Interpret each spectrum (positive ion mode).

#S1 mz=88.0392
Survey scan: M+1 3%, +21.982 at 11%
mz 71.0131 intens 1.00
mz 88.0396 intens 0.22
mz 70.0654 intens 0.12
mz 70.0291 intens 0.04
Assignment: Ion formula C3H6NO2+; adduct and structure open. Eluted at 32.0 min. Energy setting: 53.
Annotated peaks: 70.0291 C3H4NO+ (H2O lost) | 71.0131 C3H3O2+ (NH3 lost) | 88.0396 precursor

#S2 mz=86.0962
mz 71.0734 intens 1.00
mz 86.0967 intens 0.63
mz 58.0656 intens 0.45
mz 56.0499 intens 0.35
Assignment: Ion formula C5H12N+; adduct and structure open. Class: Organonitrogen compounds. Eluted at 32.1 min. Energy setting: 53.
Annotated peaks: 56.0499 C3H6N+ (C2H6 lost) | 58.0656 C3H8N+ (C2H4 lost) | 86.0967 precursor

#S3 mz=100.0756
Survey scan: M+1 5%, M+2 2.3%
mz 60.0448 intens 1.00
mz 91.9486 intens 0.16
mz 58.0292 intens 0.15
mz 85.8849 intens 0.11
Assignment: Ion formula C5H10NO+; adduct and structure open. Eluted at 32.1 min. Energy setting: 53.
Annotated peaks: 58.0292 C2H4NO+ (C3H6 lost) | 60.0448 C2H6NO+ (C3H4 lost)

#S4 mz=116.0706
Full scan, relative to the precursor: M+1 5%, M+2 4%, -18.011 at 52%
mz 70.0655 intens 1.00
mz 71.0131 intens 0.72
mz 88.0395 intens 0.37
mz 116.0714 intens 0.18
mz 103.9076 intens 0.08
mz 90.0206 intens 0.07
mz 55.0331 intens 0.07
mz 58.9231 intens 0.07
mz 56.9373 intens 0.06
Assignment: C5H10NO2+; most likely C5H9NO2 as [M+H]+. No structure assigned. Eluted at 32.2 min. Energy setting: 53.
Annotated peaks: 70.0655 C4H8N+ (CH2O2 lost) | 71.0131 C3H3O2+ (C2H7N lost) | 88.0395 C3H6NO2+ (C2H4 lost) | 116.0714 precursor

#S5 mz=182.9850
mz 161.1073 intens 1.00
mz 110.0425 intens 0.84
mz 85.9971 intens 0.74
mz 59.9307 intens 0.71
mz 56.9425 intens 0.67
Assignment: No confident match or formula. Eluted at 32.2 min. Energy setting: 53.

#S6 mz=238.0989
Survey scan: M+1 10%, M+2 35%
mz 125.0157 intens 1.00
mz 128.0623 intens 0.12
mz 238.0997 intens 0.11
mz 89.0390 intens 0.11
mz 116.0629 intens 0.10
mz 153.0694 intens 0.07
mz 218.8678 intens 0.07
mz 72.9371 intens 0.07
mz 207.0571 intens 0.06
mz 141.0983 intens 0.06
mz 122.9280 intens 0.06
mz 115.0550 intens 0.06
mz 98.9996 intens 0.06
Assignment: Ion formula C13H17ClNO+; adduct and structure open. Eluted at 32.3 min. Energy setting: 53.
Annotated peaks: 89.0390 C7H5+ (C6H12ClNO lost) | 98.9996 C5H4Cl+ (C8H13NO lost) | 115.0550 C9H7+ (C4H10ClNO lost) | 125.0157 C7H6Cl+ (C6H11NO lost) | 128.0623 C10H8+• | 207.0571 C12H12ClO+ (CH5N lost) | 238.0997 precursor

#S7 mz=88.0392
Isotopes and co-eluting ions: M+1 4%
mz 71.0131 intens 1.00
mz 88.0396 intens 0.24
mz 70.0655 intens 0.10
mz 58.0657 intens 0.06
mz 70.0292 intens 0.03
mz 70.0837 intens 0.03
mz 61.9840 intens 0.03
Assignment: Ion formula C3H6NO2+; adduct and structure open. Eluted at 32.4 min. Energy setting: 53.
Annotated peaks: 71.0131 C3H3O2+ (NH3 lost) | 88.0396 precursor

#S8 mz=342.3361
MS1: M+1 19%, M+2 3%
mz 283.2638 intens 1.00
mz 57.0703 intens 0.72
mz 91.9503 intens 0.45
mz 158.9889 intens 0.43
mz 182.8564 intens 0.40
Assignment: Ion formula C21H44NO2+; adduct and structure open. Eluted at 32.4 min. Energy setting: 53.
Possible structures for C21H44NO2 [M]+ (probability): hexadecanoylcholine, CCCCCCCCCCCCCCCC(=O)OCC[N+](C)(C)C 22% | other 78%
Annotated peaks: 57.0703 C4H9+ | 283.2638 C18H35O2+ (C3H9N lost)

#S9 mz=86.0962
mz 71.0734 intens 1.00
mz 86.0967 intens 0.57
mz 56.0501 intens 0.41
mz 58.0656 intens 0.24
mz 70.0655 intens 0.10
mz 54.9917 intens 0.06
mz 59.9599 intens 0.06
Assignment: Ion formula C5H12N+; adduct and structure open. Class: Organonitrogen compounds. Eluted at 32.5 min. Energy setting: 53.
Annotated peaks: 56.0501 C3H6N+ (C2H6 lost) | 58.0656 C3H8N+ (C2H4 lost) | 70.0655 C4H8N+ (CH4 lost) | 86.0967 precursor

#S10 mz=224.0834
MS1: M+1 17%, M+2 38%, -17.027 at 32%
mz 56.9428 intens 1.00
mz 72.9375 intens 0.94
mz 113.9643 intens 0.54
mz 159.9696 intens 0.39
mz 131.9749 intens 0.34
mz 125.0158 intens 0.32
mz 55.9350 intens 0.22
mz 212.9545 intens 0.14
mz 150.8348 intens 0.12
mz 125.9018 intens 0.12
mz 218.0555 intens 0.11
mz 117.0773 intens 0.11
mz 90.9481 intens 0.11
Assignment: Unknown. Eluted at 32.5 min. Energy setting: 53.

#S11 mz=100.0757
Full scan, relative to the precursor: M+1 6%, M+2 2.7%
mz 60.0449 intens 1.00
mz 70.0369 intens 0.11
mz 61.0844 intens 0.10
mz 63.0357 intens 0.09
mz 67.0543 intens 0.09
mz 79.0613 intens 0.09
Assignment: Ion formula C5H10NO+; adduct and structure open. Eluted at 32.5 min. Energy setting: 53.
Possible structures for C5H9NO [M+H]+ (probability): 3-propan-2-ylaziridin-2-one, CC(C)C1NC1=O 9% | alpha-Valerolactam, CCCC1NC1=O 4% | other 87%
Annotated peaks: 60.0449 C2H6NO+ (C3H4 lost)

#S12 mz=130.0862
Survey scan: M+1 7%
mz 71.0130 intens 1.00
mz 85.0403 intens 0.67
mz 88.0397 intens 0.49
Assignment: Ion formula C6H12NO2+; adduct and structure open. Eluted at 32.6 min. Energy setting: 53.
Annotated peaks: 71.0130 C3H3O2+ (C3H9N lost) | 88.0397 C3H6NO2+ (C3H6 lost)

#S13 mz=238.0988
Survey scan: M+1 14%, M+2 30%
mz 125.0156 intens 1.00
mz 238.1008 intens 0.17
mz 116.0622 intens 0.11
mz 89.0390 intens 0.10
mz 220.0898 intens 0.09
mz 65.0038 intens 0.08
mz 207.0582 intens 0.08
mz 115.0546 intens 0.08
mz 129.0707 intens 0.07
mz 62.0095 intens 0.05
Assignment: Ion formula C13H17ClNO+; adduct and structure open. Eluted at 32.7 min. Energy setting: 53.
Annotated peaks: 89.0390 C7H5+ (C6H12ClNO lost) | 115.0546 C9H7+ (C4H10ClNO lost) | 116.0622 C9H8+• | 125.0156 C7H6Cl+ (C6H11NO lost) | 129.0707 C10H9+ (C3H8ClNO lost) | 207.0582 C12H12ClO+ (CH5N lost) | 220.0898 C13H15ClN+ (H2O lost) | 238.1008 precursor

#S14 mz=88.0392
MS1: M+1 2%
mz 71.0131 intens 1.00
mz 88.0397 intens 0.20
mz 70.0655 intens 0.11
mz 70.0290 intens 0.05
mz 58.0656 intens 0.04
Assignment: Ion formula C3H6NO2+; adduct and structure open. Eluted at 32.8 min. Energy setting: 53.
Annotated peaks: 70.0290 C3H4NO+ (H2O lost) | 71.0131 C3H3O2+ (NH3 lost) | 88.0397 precursor

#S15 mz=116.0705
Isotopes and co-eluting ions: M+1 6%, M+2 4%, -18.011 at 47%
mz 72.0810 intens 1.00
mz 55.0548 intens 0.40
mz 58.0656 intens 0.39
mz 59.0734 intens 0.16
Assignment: Ion formula C5H10NO2+; adduct and structure open. Eluted at 32.8 min. Energy setting: 53.
Annotated peaks: 55.0548 C4H7+ (CH3NO2 lost) | 58.0656 C3H8N+ (C2H2O2 lost) | 72.0810 C4H10N+ (CO2 lost)

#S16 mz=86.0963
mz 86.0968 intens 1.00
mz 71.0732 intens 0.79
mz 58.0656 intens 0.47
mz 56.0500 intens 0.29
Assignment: Ion formula C5H12N+; adduct and structure open. Class: Organonitrogen compounds. Eluted at 32.8 min. Energy setting: 53.
Annotated peaks: 56.0500 C3H6N+ (C2H6 lost) | 58.0656 C3H8N+ (C2H4 lost) | 86.0968 precursor

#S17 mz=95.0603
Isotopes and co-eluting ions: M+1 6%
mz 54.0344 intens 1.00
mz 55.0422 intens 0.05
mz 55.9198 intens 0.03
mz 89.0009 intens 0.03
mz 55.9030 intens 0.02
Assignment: Ion formula C5H7N2+; adduct and structure open. Eluted at 32.9 min. Energy setting: 53.
Annotated peaks: 54.0344 C3H4N+ (C2H3N lost)

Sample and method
Organism or sample type: Rattus norvegicus
Acquired on: Thermo Q Exactive Orbitrap
Time: 3 weeks treatment
Material: serum
Treatment: fluoxetine
Health: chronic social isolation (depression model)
Dose: 15 mg/kg/day
Run details: group: Chronic social isolation
Title: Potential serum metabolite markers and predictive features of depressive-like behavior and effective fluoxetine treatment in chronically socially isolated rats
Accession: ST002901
